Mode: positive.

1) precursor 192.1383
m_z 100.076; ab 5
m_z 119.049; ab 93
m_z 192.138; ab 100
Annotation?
Ion formula C12H18NO+; adduct and structure open. Likely class: Benzene and substituted derivatives. Estimated probability 1.00. Retention 160 s.
Annotated peaks: 192.138 C12H18NO+ (precursor) | 119.049 C8H7O+ loss of C4H11N | 100.076 C5H10NO+ loss of C7H8

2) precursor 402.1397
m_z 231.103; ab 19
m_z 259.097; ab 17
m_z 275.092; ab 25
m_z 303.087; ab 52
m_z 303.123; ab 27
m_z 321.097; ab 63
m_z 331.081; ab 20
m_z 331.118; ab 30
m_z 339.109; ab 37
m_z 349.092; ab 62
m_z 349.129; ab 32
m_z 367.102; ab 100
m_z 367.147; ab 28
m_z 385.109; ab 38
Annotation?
C17H24NO10+; most likely C17H20O10 as [M+NH4]+. No structure assigned. Estimated probability 0.95. Retention 161 s.
Annotated peaks: 367.102 C17H19O9+ loss of H2O + NH3 | 349.092 C17H17O8+ loss of 2 H2O + NH3 | 331.081 C17H15O7+ loss of H9NO3 | 321.097 C16H17O7+ loss of CH7NO3 | 303.087 C16H15O6+ loss of CH9NO4 | 275.092 C15H15O5+ | 259.097 C15H15O4+

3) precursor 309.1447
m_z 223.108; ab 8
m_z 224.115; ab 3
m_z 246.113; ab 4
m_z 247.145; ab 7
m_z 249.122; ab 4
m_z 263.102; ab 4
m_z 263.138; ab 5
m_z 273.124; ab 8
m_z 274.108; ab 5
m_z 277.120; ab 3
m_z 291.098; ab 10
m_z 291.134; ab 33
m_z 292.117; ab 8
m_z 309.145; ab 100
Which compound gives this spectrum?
Ion formula C15H21N2O5+; adduct and structure open. Estimated probability 0.99. Retention 162 s.
Annotated peaks: 309.145 C15H21N2O5+ (precursor) | 291.134 C15H19N2O4+ loss of H2O | 274.108 C15H16NO4+ loss of H2O + NH3 | 273.124 C15H17N2O3+ loss of 2 H2O | 263.102 C13H15N2O4+ loss of C2H6O | 247.145 C14H19N2O2+ loss of CH2O3 | 246.113 C14H16NO3+ loss of CH5NO2 | 223.108 C11H15N2O3+ loss of C4H6O2

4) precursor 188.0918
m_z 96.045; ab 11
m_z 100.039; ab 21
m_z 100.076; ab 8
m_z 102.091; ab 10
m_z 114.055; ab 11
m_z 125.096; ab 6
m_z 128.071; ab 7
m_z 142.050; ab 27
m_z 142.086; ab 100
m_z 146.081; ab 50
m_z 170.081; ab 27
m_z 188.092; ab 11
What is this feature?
C8H14NO4+; most likely C8H13NO4 as [M+H]+. No structure assigned. Estimated probability 0.93. Retention 162 s.
Annotated peaks: 188.092 C8H14NO4+ (precursor) | 170.081 C8H12NO3+ loss of H2O | 146.081 C6H12NO3+ loss of C2H2O | 142.086 C7H12NO2+ loss of CH2O2 | 142.050 C6H8NO3+ loss of C2H6O | 128.071 C6H10NO2+ loss of C2H4O2 | 114.055 C5H8NO2+ loss of C3H6O2 | 102.091 C5H12NO+ loss of C3H2O3 | 100.076 C5H10NO+ loss of C3H4O3 | 100.039 C4H6NO2+ loss of C4H8O2 | 96.045 C5H6NO+ loss of C3H8O3

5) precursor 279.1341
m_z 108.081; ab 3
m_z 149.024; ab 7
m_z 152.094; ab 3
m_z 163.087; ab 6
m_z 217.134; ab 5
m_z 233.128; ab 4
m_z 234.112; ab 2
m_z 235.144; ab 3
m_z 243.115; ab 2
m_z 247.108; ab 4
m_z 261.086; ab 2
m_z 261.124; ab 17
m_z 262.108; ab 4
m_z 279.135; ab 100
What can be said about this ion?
Tentative composition C14H19N2O4+. Estimated probability 0.81. Retention 162 s.
Annotated peaks: 279.135 C14H19N2O4+ (precursor) | 262.108 C14H16NO4+ loss of NH3 | 261.124 C14H17N2O3+ loss of H2O | 247.108 C13H15N2O3+ loss of CH4O | 235.144 C13H19N2O2+ loss of CO2 | 234.112 C13H16NO3+ loss of CH3NO | 233.128 C13H17N2O2+ loss of CH2O2 | 217.134 C13H17N2O+ loss of CH2O3 | 163.087 C9H11N2O+ | 152.094 C8H12N2O+• | 149.024 C8H5O3+ | 108.081 C7H10N+

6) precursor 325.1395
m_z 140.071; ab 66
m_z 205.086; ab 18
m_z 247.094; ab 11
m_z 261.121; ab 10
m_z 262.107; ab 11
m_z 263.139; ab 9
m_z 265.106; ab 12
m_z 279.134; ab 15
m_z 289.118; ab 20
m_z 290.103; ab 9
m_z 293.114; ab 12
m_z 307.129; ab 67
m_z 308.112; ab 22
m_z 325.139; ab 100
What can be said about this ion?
Ion formula C15H21N2O6+; adduct and structure open. Estimated probability 0.99. Retention 165 s.
Annotated peaks: 325.139 C15H21N2O6+ (precursor) | 307.129 C15H19N2O5+ loss of H2O | 293.114 C14H17N2O5+ loss of CH4O | 290.103 C15H16NO5+ loss of H2O + NH3 | 289.118 C15H17N2O4+ loss of 2 H2O | 279.134 C14H19N2O4+ loss of CH2O2 | 263.139 C14H19N2O3+ loss of CH2O3 | 262.107 C14H16NO4+ loss of CH5NO2 | 205.086 C12H13O3+ | 140.071 C7H10NO2+

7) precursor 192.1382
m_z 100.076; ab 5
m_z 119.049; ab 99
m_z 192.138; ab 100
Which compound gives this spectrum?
Ion formula C12H18NO+; adduct and structure open. Likely class: Benzene and substituted derivatives. Estimated probability 1.00. Retention 166 s.
Annotated peaks: 192.138 C12H18NO+ (precursor) | 119.049 C8H7O+ loss of C4H11N | 100.076 C5H10NO+ loss of C7H8

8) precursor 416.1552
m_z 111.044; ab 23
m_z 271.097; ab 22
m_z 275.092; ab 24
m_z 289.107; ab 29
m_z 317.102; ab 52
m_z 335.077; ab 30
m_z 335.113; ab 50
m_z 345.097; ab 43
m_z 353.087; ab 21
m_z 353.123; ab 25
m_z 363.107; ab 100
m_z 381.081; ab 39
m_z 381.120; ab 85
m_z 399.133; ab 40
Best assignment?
C18H26NO10+; most likely C18H22O10 as [M+NH4]+. No structure assigned. Estimated probability 0.97. Retention 166 s.
Annotated peaks: 363.107 C18H19O8+ loss of 2 H2O + NH3 | 353.123 C17H21O8+ loss of CH5NO2 | 353.087 C16H17O9+ loss of C2H9NO | 345.097 C18H17O7+ loss of H9NO3 | 335.113 C17H19O7+ loss of CH7NO3 | 335.077 C16H15O8+ loss of C2H11NO2 | 317.102 C17H17O6+ loss of CH9NO4 | 289.107 C16H17O5+ | 275.092 C15H15O5+ | 271.097 C16H15O4+ | 111.044 C6H7O2+

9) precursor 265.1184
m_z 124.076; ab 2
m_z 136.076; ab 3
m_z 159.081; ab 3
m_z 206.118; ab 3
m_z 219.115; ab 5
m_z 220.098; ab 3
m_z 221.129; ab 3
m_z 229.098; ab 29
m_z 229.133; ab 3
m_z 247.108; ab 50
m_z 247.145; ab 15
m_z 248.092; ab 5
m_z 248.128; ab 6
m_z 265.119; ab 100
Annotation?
Ion formula C13H17N2O4+; adduct and structure open. Estimated probability 0.99. Retention 168 s.
Annotated peaks: 265.119 C13H17N2O4+ (precursor) | 248.092 C13H14NO4+ loss of NH3 | 247.108 C13H15N2O3+ loss of H2O | 229.098 C13H13N2O2+ loss of 2 H2O | 221.129 C12H17N2O2+ loss of CO2 | 220.098 C12H14NO3+ loss of CH3NO | 206.118 C12H16NO2+ loss of CHNO2 | 159.081 C11H11O+ | 136.076 C8H10NO+ | 124.076 C7H10NO+

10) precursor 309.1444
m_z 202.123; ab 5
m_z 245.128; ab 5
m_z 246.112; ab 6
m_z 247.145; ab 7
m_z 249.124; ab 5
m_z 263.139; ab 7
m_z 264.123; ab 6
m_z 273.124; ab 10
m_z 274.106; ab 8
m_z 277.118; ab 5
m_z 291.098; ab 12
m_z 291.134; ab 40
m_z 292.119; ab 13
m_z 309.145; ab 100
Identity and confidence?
Ion formula C15H21N2O5+; adduct and structure open. Estimated probability 0.99. Retention 168 s.
Annotated peaks: 309.145 C15H21N2O5+ (precursor) | 292.119 C15H18NO5+ loss of NH3 | 291.134 C15H19N2O4+ loss of H2O | 277.118 C14H17N2O4+ loss of CH4O | 273.124 C15H17N2O3+ loss of 2 H2O | 264.123 C14H18NO4+ loss of CH3NO | 263.139 C14H19N2O3+ loss of CH2O2 | 249.124 C13H17N2O3+ loss of C2H4O2 | 247.145 C14H19N2O2+ loss of CH2O3 | 246.112 C14H16NO3+ loss of CH5NO2 | 202.123 C13H16NO+

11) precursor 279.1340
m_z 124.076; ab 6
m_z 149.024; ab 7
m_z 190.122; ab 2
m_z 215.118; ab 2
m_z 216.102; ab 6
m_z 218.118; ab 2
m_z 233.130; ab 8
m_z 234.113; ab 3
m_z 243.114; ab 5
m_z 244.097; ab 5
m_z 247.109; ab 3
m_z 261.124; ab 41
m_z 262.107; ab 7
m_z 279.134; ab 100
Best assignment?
Ion formula C14H19N2O4+; adduct and structure open. Estimated probability 0.91. Retention 171 s.
Annotated peaks: 279.134 C14H19N2O4+ (precursor) | 262.107 C14H16NO4+ loss of NH3 | 261.124 C14H17N2O3+ loss of H2O | 247.109 C13H15N2O3+ loss of CH4O | 244.097 C14H14NO3+ loss of H2O + NH3 | 243.114 C14H15N2O2+ loss of 2 H2O | 234.113 C13H16NO3+ loss of CH3NO | 218.118 C13H16NO2+ loss of CH3NO2 | 216.102 C13H14NO2+ loss of CH5NO2 | 215.118 C13H15N2O+ loss of CH2O2 + H2O | 190.122 C12H16NO+ loss of C2H3NO3 | 149.024 C8H5O3+ | 124.076 C7H10NO+

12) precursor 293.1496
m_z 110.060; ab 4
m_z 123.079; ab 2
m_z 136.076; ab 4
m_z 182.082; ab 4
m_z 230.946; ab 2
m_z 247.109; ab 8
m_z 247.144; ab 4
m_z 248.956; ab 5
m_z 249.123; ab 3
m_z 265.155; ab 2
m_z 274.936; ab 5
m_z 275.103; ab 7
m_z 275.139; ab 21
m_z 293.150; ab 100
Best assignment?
Ion formula C15H21N2O4+; adduct and structure open. Estimated probability 0.99. Retention 171 s.
Annotated peaks: 293.150 C15H21N2O4+ (precursor) | 275.139 C15H19N2O3+ loss of H2O | 265.155 C14H21N2O3+ loss of CO | 249.123 C13H17N2O3+ loss of C2H4O | 247.144 C14H19N2O2+ loss of CH2O2 | 182.082 C9H12NO3+ | 136.076 C8H10NO+ | 110.060 C6H8NO+

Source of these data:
Source given for the study: environmental samples
Instrument: Q Exactive
Sample: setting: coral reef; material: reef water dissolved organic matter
Project: Moorea2021 Diel PearlJam Recharge
